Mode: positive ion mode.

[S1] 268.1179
136.0762, 19% "C8H10NO+ (loss of C5H8O4)"
162.0546, 41% "C9H8NO2+ (loss of C4H10O3)"
164.0707, 15% "C9H10NO2+ (loss of C4H8O3)"
178.0862, 80% "C10H12NO2+ (loss of C3H6O3)"
190.0862, 24% "C11H12NO2+ (loss of C2H6O3)"
204.1026, 31% "C12H14NO2+ (loss of CH2O2 + H2O)"
206.0812, 93% "C11H12NO3+ (loss of C2H6O2)"
208.0606, 23% "C10H10NO4+ (loss of C3H8O)"
232.0970, 100% "C13H14NO3+ (loss of 2 H2O)"
250.1074, 47% "C13H16NO4+ (loss of H2O)"
Annotation: C13H18NO5+; most likely C13H17NO5 as [M+H]+. No structure assigned. Estimated probability 0.95. RT 5.0 min.

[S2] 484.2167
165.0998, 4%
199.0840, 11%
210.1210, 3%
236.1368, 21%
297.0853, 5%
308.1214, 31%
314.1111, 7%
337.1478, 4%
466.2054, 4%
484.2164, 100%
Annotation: No annotation. RT 5.4 min.

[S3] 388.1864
69.0705, 4%
86.0969, 57% "C5H12N+"
105.0702, 3%
120.0811, 2%
130.0653, 4%
132.0809, 77% "C9H10N+"
177.1022, 12% "C10H13N2O+"
188.1434, 10% "C13H18N+"
245.1648, 100% "C15H21N2O+ (loss of C5H5NO4)"
273.1596, 4% "C16H21N2O2+ (loss of C4H5NO3)"
Annotation: The ion is best explained as C20H26N3O5+. RT 5.6 min.

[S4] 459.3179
86.0970, 100% "C5H12N+"
89.0600, 7%
142.1225, 7% "C8H16NO+"
187.1443, 18% "C9H19N2O2+"
197.1288, 11% "C10H17N2O2+"
215.1385, 9%
216.9946, 8%
245.1866, 8% "C12H25N2O3+"
303.3374, 3%
310.2105, 3%
Annotation: C22H43N4O6+; most likely C22H42N4O6 as [M+H]+. No structure assigned. Estimated probability 0.95. RT 5.4 min.

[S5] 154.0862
82.0657, 32% "C5H8N+ (loss of C3H4O2)"
91.0547, 56% "C7H7+ (loss of CH5NO2)"
93.0703, 81% "C7H9+ (loss of CH3NO2)"
94.0656, 22% "C6H8N+ (loss of C2H4O2)"
95.0497, 16% "C6H7O+ (loss of C2H5NO)"
95.0733, 100%
108.0811, 16% "C7H10N+ (loss of CH2O2)"
110.0967, 89% "C7H12N+ (loss of CO2)"
112.0760, 13% "C6H10NO+ (loss of C2H2O)"
154.0862, 43% "precursor"
Annotation: Composition C8H12NO2+; not identified further. Estimated probability 1.00. RT 5.5 min.

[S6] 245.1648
69.0705, 8%
86.0970, 41% "C5H12N+ (loss of C10H9NO)"
105.0703, 6% "C8H9+ (loss of C7H12N2O)"
115.0545, 3% "C9H7+ (loss of C6H14N2O)"
120.0811, 3%
130.0653, 6% "C9H8N+ (loss of C6H13NO)"
132.0809, 100% "C9H10N+ (loss of C6H11NO)"
177.1023, 13%
188.1435, 5% "C13H18N+ (loss of C2H3NO)"
245.1649, 15% "precursor"
Annotation: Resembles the [M+H]+ spectrum of Praziquanamine (O=C1CNCC2c3ccccc3CCN12, m/z 203.1179); the precursor differs by +C3H6. Ion C15H21N2O+, neutral C15H20N2O. The scaffold is a hypothesis. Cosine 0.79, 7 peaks. Possibly an in-source product of S3. RT 5.6 min.

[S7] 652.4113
70.0656, 2%
73.0654, 2% "C4H9O+"
86.0972, 2%
87.0446, 13% "C4H7O2+"
89.0602, 100% "C4H9O2+"
107.0708, 2%
117.0913, 1% "C6H13O2+"
131.0706, 3% "C6H11O3+"
133.0860, 41% "C6H13O3+"
177.1124, 8% "C8H17O4+"
Annotation: C28H58O15, [M+NH4]+: HO-PEG14-OH or an isomer (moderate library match). OCCOCCOCCOCCOCCOCCOCCOCCOCCOCCOCCOCCOCCOCCO. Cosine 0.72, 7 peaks. RT 5.4 min.

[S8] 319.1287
122.0603, 14% "C7H8NO+ (loss of C9H11NO4)"
138.0551, 29% "C7H8NO2+ (loss of C9H11NO3)"
180.0655, 25% "C9H10NO3+ (loss of C7H9NO2)"
231.1127, 13% "C13H15N2O2+ (loss of C3H4O3)"
246.0996, 14% "C13H14N2O3+•"
256.0967, 13% "C15H14NO3+ (loss of CH5NO2)"
259.1077, 100% "C14H15N2O3+ (loss of C2H4O2)"
273.1233, 48% "C15H17N2O3+ (loss of CH2O2)"
301.1182, 80% "C16H17N2O4+ (loss of H2O)"
319.1286, 18% "precursor"
Annotation: C16H19N2O5+; most likely C16H18N2O5 as [M+H]+. No structure assigned. Estimated probability 0.89. RT 5.6 min.

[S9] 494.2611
84.0449, 42% "C4H6NO+"
86.0970, 33% "C5H12N+"
101.0714, 75% "C4H9N2O+"
120.0811, 50% "C8H10N+"
132.1021, 18% "C6H14NO2+"
162.0914, 20% "C10H12NO+"
197.1284, 19% "C10H17N2O2+"
207.1128, 100% "C11H15N2O2+"
242.1501, 53% "C11H20N3O3+"
243.1345, 35% "C11H19N2O4+"
Annotation: C23H36N5O7+; most likely C23H35N5O7 as [M+H]+. No structure assigned. Likely class: Polypeptides. Estimated probability 0.99. RT 5.1 min.

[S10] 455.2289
120.0810, 100% "C8H10N+"
191.1179, 16% "C11H15N2O+"
219.1128, 11% "C12H15N2O2+"
237.1233, 12% "C12H17N2O3+"
Annotation: Composition C24H31N4O5+; not identified further. Estimated probability 0.99. RT 5.1 min.

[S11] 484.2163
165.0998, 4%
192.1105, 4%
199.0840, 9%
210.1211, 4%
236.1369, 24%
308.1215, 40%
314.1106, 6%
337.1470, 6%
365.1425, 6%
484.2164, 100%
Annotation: Unknown. RT 5.6 min.

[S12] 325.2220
59.0498, 20% "C3H7O+"
74.0969, 15%
75.1003, 5%
86.0969, 9%
89.0602, 100% "C4H9O2+"
93.0699, 6% "C7H9+"
99.0810, 5% "C6H11O+"
120.0809, 5%
133.0860, 76% "C6H13O3+ (loss of C9H20O4)"
191.1273, 6% "C9H19O4+ (loss of C6H14O3)"
Annotation: C15H33O7+; most likely C15H32O7 as [M+H]+. No structure assigned. Likely class: Organooxygen compounds. Estimated probability 0.95. RT 5.2 min.
Structure candidates for C15H32O7 [M+H]+, most likely first: OCCCOCCCOCCCOCCOCCOCCO (in silico): 0.13; CC(O)COC(C)COC(C)COCCOCCOCCO (in silico): 0.07; something else: 0.80

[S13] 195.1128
108.0811, 6% "C7H10N+ (loss of C3H5NO2)"
110.0970, 5% "C7H12N+ (loss of C3H3NO2)"
111.0920, 24% "C6H11N2+ (loss of C4H4O2)"
122.0967, 6% "C8H12N+ (loss of C2H3NO2)"
125.0711, 13% "C6H9N2O+ (loss of C4H6O)"
125.1075, 41% "C7H13N2+ (loss of C3H2O2)"
136.0758, 100% "C8H10NO+ (loss of C2H5NO)"
153.1023, 78% "C8H13N2O+ (loss of C2H2O)"
154.0862, 8% "C8H12NO2+ (loss of C2H3N)"
195.1129, 64% "precursor"
Annotation: Composition C10H15N2O2+; not identified further. Estimated probability 0.95. RT 5.6 min.

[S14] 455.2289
70.0658, 22% "C4H8N+"
86.0969, 15% "C5H12N+"
120.0810, 100% "C8H10N+"
166.0865, 32% "C9H12NO2+"
183.1493, 7% "C10H19N2O+"
191.1180, 58% "C11H15N2O+"
211.1445, 4% "C11H19N2O2+"
219.1133, 31% "C12H15N2O2+"
229.1540, 6%
237.1230, 11% "C12H17N2O3+"
Annotation: C24H31N4O5+; most likely C24H30N4O5 as [M+H]+. No structure assigned. Estimated probability 0.96. RT 5.5 min.
Structure candidates for C24H30N4O5 [M+H]+, most likely first: CC(NC(=O)C(N)Cc1ccccc1)C(=O)NC(C)C(=O)NC(Cc1ccccc1)C(=O)O (in silico): 0.07; CC(NC(=O)C(Cc1ccccc1)NC(=O)C(C)NC(=O)C(N)Cc1ccccc1)C(=O)O (in silico): 0.03; something else: 0.90

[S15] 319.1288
86.0971, 13% "C5H12N+"
214.0864, 15% "C13H12NO2+ (loss of C3H7NO3)"
217.0971, 80% "C12H13N2O2+ (loss of C4H6O3)"
231.1119, 13%
241.0967, 30%
255.1119, 26%
259.1077, 100% "C14H15N2O3+ (loss of C2H4O2)"
273.1237, 23% "C15H17N2O3+ (loss of CH2O2)"
283.1087, 15% "C16H15N2O3+ (loss of 2 H2O)"
301.1198, 27% "C16H17N2O4+ (loss of H2O)"
Annotation: Composition C16H19N2O5+; not identified further. Estimated probability 0.97. RT 5.0 min.

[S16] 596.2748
56.0502, 26% "C3H6N+"
86.0970, 34% "C5H12N+"
104.0532, 100% "C4H10NS+"
120.0810, 27% "C8H10N+"
159.0765, 28% "C6H11N2O3+"
166.0863, 38% "C9H12NO2+"
172.1155, 49% "C9H18NS+"
217.1370, 85% "C10H21N2OS+"
245.1316, 17% "C11H21N2O2S+"
360.1585, 30% "C20H24O6+•"
Annotation: C27H42N5O8S+; most likely C27H41N5O8S as [M+H]+. No structure assigned. Likely class: Carboxylic acids and derivatives. Estimated probability 0.99. RT 5.4 min.
Structure candidates for C27H41N5O8S [M+H]+, most likely first: CSCCC(N)C(=O)NC(CC(C)C)C(=O)NC(CC(=O)O)C(=O)NC(C)C(=O)NC(Cc1ccccc1)C(=O)O (in silico): 0.19; something else: 0.81

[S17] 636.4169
70.0657, 8%
86.0969, 10%
87.0445, 12% "C4H7O2+"
89.0602, 100% "C4H9O2+"
107.0707, 4%
131.0703, 3%
133.0860, 48% "C6H13O3+"
177.1123, 8% "C8H17O4+"
303.3342, 6%
471.9978, 2%
Annotation: C28H62NO14+; most likely C28H58O14 as [M+NH4]+. No structure assigned. Likely class: Organooxygen compounds. Estimated probability 0.92. RT 5.2 min.
Structure candidates for C28H58O14 [M+NH4]+, most likely first: CCOCCOCCOCCOCCOCCOCCOCCOCCOCCOCCOCCOCCOCCO: 0.19; OCCOCCOCCOCCOCCOCCOCCCCOCCOCCOCCOCCOCCOCCO (in silico): 0.13; something else: 0.68

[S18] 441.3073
70.0657, 41% "C4H8N+"
72.0814, 57% "C4H10N+"
86.0969, 100% "C5H12N+"
116.0708, 50% "C5H10NO2+"
120.0810, 15% "C8H10N+"
183.1506, 9% "C10H19N2O+"
199.1803, 46% "C11H23N2O+"
215.1387, 12% "C10H19N2O3+"
227.1751, 50% "C12H23N2O2+"
303.3162, 9%
Annotation: C22H41N4O5+; most likely C22H40N4O5 as [M+H]+. No structure assigned. Estimated probability 0.97. RT 5.0 min.

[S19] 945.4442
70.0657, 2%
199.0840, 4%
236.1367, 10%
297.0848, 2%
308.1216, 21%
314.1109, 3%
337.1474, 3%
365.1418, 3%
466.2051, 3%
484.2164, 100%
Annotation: Unknown. RT 5.6 min.

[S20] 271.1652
70.0658, 37% "C4H8N+"
72.0814, 12% "C4H10N+ (loss of C9H13NO4)"
86.0969, 2%
114.0916, 15% "C6H12NO+ (loss of C7H11NO3)"
116.0706, 4% "C5H10NO2+ (loss of C8H13NO2)"
130.0864, 100% "C6H12NO2+ (loss of C7H11NO2)"
142.0865, 2%
Annotation: C13H23N2O4+; most likely C13H22N2O4 as [M+H]+. No structure assigned. Likely class: Carboxylic acids and derivatives. Estimated probability 0.87. RT 5.4 min.
Structure candidates for C13H22N2O4 [M+H]+, most likely first: COC(=O)C1CCCN1C(=O)C(NC(C)=O)C(C)C: 0.17; something else: 0.83

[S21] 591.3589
70.0658, 6%
72.0814, 2%
86.0969, 5%
87.0446, 13% "C4H7O2+"
89.0602, 100% "C4H9O2+ (piece *CCOCCO)"
120.0812, 3%
133.0861, 32% "C6H13O3+ (piece *CCOCCOCCO)"
136.0765, 2%
177.1128, 3%
303.3255, 2%
Annotation: HO-PEG13-OH, OCCOCCOCCOCCOCCOCCOCCOCCOCCOCCOCCOCCOCCO; C26H54O14, [M+H]+. No standard was run. Likely class: Organooxygen compounds. Estimated probability 0.95. RT 5.2 min.
Structure candidates for C26H54O14 [M+H]+, most likely first: HO-PEG13-OH, OCCOCCOCCOCCOCCOCCOCCOCCOCCOCCOCCOCCOCCO: 0.95; something else: 0.05

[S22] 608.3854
70.0657, 10%
86.0967, 8%
87.0444, 10% "C4H7O2+"
89.0602, 100% "C4H9O2+ (piece *CCOCCO)"
107.0708, 3%
120.0809, 6%
129.1018, 3%
133.0862, 45% "C6H13O3+ (piece *CCOCCOCCO)"
136.0756, 13%
177.1119, 6% "C8H17O4+ (piece *CCOCCOCCOCCO)"
Annotation: HO-PEG13-OH, OCCOCCOCCOCCOCCOCCOCCOCCOCCOCCOCCOCCOCCO; C26H54O14, [M+NH4]+. No standard was run. Likely class: Organooxygen compounds. Estimated probability 0.94. RT 5.3 min.
Structure candidates for C26H54O14 [M+NH4]+, most likely first: HO-PEG13-OH, OCCOCCOCCOCCOCCOCCOCCOCCOCCOCCOCCOCCOCCO: 0.94; something else: 0.06

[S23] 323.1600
86.0967, 1%
96.0813, 2%
124.0759, 31% "C7H10NO+ (loss of C9H13NO4)"
136.0758, 14% "C8H10NO+ (loss of C8H13NO4)"
138.0911, 1%
164.0705, 100% "C9H10NO2+ (loss of C7H13NO3)"
182.0812, 45% "C9H12NO3+ (loss of C7H11NO2)"
216.8366, 1%
Annotation: Best ion formula, uncertain: C16H23N2O5+. Estimated probability 0.51. RT 5.1 min.

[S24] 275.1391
122.0603, 52% "C7H8NO+ (loss of C8H11NO2)"
126.0917, 22% "C7H12NO+ (loss of C8H7NO2)"
136.0758, 16% "C8H10NO+ (loss of C7H9NO2)"
150.0550, 65% "C8H8NO2+ (loss of C7H11NO)"
154.0863, 51% "C8H12NO2+ (loss of C7H7NO)"
229.1335, 21% "C14H17N2O+ (loss of CH2O2)"
247.1442, 55% "C14H19N2O2+ (loss of CO)"
257.1284, 51% "C15H17N2O2+ (loss of H2O)"
260.1162, 17% "C14H16N2O3+•"
275.1389, 100% "precursor"
Annotation: C15H19N2O3+; most likely C15H18N2O3 as [M+H]+. No structure assigned. Estimated probability 0.82. RT 5.3 min.

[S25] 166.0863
79.0548, 3%
91.0548, 1%
93.0704, 4%
103.0546, 3%
120.0810, 23% "C8H10N+ (loss of CH2O2)"
138.0915, 1%
148.0757, 100% "C9H10NO+ (loss of H2O)"
166.0863, 62% "precursor"
Annotation: Composition C9H12NO2+; not identified further. Estimated probability 1.00. RT 5.3 min.

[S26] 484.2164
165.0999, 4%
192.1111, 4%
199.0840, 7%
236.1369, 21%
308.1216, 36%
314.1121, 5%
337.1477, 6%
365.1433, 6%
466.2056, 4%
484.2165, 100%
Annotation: Unknown. RT 5.7 min.

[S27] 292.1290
70.0294, 5% "C3H4NO+"
85.0401, 19% "C3H5N2O+"
88.0398, 29% "C3H6NO2+"
99.0558, 8% "C4H7N2O+ (loss of C10H11NO3)"
110.0240, 14% "C5H4NO2+ (loss of C9H14N2O2)"
120.0810, 100% "C8H10N+ (loss of C6H8N2O4)"
127.0504, 30% "C5H7N2O2+ (loss of C9H11NO2)"
145.0608, 26% "C5H9N2O3+ (loss of C9H9NO)"
173.0556, 9% "C6H9N2O4+ (loss of C8H9N)"
177.1023, 26% "C10H13N2O+ (loss of C4H5NO3)"
Annotation: C14H18N3O4+; most likely C14H17N3O4 as [M+H]+. No structure assigned. Likely class: Carboxylic acids and derivatives. Estimated probability 0.98. RT 5.4 min.
Structure candidates for C14H17N3O4 [M+H]+, most likely first: NC(CC(=O)O)C(=O)NCC(=O)N1CCc2ccccc21 (in silico): 0.21; something else: 0.79

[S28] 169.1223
81.0704, 35% "C6H9+ (loss of C4H8O2)"
95.0859, 15% "C7H11+ (loss of C3H6O2)"
109.0651, 33% "C7H9O+ (loss of C3H8O)"
109.1015, 37% "C8H13+ (loss of C2H4O2)"
111.0807, 100% "C7H11O+ (loss of C3H6O)"
123.1170, 53% "C9H15+ (loss of CH2O2)"
125.0962, 17% "C8H13O+ (loss of C2H4O)"
139.1119, 16% "C9H15O+ (loss of CH2O)"
151.1118, 18% "C10H15O+ (loss of H2O)"
169.1222, 69% "precursor"
Annotation: Composition C10H17O2+; not identified further. Estimated probability 1.00. RT 5.5 min.

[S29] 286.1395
69.0705, 5% "C5H9+"
75.0559, 18% "C2H7N2O+"
86.0969, 92% "C5H12N+"
88.0397, 2%
143.1179, 100% "C7H15N2O+ (loss of C5H5NO4)"
171.1129, 13% "C8H15N2O2+ (loss of C4H5NO3)"
183.1127, 1%
201.1229, 2%
229.1183, 5% "C10H17N2O4+ (loss of C2H3NO)"
286.1372, 1% "precursor"
Annotation: Best ion formula, uncertain: C12H20N3O5+. Estimated probability 0.76. RT 5.4 min.

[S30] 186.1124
57.0342, 16% "C3H5O+ (loss of C6H11NO2)"
70.0658, 8% "C4H8N+ (loss of C5H8O3)"
85.0654, 6% "C5H9O+ (loss of C4H7NO2)"
102.0917, 17% "C5H12NO+ (loss of C4H4O2)"
111.0807, 7% "C7H11O+ (loss of C2H5NO2)"
113.0600, 100% "C6H9O2+ (loss of C3H7NO)"
126.0915, 7% "C7H12NO+ (loss of C2H4O2)"
130.0863, 24% "C6H12NO2+ (loss of C3H4O)"
137.0597, 6% "C8H9O2+ (loss of CH7NO)"
154.0862, 11% "C8H12NO2+ (loss of CH4O)"
Annotation: Composition C9H16NO3+; not identified further. Estimated probability 0.98. RT 5.5 min.

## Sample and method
Source: Mastigocladus laminosus SAG 4.840
Mass spectrometer: Q Exactive HF
Study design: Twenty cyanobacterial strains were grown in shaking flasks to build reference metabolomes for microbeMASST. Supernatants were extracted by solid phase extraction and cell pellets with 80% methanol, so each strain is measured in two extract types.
Material: culture supernatant
Setting: shaking flask culture
Extract: solid phase extraction
Project: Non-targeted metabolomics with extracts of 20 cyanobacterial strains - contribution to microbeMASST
